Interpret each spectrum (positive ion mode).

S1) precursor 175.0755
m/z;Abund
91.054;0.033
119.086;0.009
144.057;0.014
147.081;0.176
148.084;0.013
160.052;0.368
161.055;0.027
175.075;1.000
Composition C11H11O2+; not identified further. tR 3.2 min.
Annotated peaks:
- m/z 175.075 C11H11O2+ precursor
- m/z 160.052 C10H8O2+•
- m/z 147.081 C10H11O+ loss of CO
- m/z 91.054 C7H7+ loss of C4H4O2

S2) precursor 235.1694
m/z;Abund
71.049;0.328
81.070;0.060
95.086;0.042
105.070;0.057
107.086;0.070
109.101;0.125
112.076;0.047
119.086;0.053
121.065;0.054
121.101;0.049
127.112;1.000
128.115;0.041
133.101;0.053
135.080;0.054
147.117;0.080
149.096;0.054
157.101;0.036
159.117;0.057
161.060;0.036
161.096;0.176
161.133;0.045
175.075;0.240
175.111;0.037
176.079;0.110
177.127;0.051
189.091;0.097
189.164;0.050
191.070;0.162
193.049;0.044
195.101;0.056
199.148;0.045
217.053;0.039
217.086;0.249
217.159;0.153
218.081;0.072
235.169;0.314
Composition C15H23O2+; not identified further. tR 3.2 min.
Annotated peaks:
- m/z 235.169 C15H23O2+ precursor
- m/z 217.159 C15H21O+ loss of H2O
- m/z 199.148 C15H19+ loss of 2 H2O
- m/z 189.164 C14H21+ loss of CH2O2
- m/z 177.127 C12H17O+ loss of C3H6O
- m/z 161.133 C12H17+ loss of C3H6O2
- m/z 161.096 C11H13O+ loss of C4H10O
- m/z 159.117 C12H15+ loss of C3H8O2
- m/z 149.096 C10H13O+ loss of C5H10O
- m/z 147.117 C11H15+ loss of C4H8O2
- m/z 135.080 C9H11O+
- m/z 133.101 C10H13+
- m/z 127.112 C8H15O+
- m/z 121.101 C9H13+
- m/z 121.065 C8H9O+
- m/z 119.086 C9H11+
- m/z 109.101 C8H13+
- m/z 107.086 C8H11+
- m/z 105.070 C8H9+
- m/z 95.086 C7H11+
- m/z 81.070 C6H9+
- m/z 71.049 C4H7O+

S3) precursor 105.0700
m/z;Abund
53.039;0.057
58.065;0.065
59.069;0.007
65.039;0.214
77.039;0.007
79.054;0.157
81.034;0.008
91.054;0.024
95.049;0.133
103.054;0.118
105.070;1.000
Composition C8H9+; not identified further. tR 3.2 min.
Annotated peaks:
- m/z 105.070 C8H9+ precursor
- m/z 91.054 C7H7+ loss of CH2
- m/z 79.054 C6H7+ loss of C2H2
- m/z 65.039 C5H5+ loss of C3H4
- m/z 53.039 C4H5+ loss of C4H4
Chance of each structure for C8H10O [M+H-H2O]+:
- 2-Phenylethanol, OCCc1ccccc1 0.16
- 1-Phenylethanol, CC(O)c1ccccc1 0.07
- 4-Ethylphenol, CCc1ccc(O)cc1 0.06
- none of these 0.71

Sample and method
Organism: Alternaria
Acquired on: Q Exactive
Sample: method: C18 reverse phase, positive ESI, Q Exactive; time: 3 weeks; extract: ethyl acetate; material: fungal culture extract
Study: Chemical and Genetic Fungal Diversity
Keywords: LCMS, ALTERNARIA
Repository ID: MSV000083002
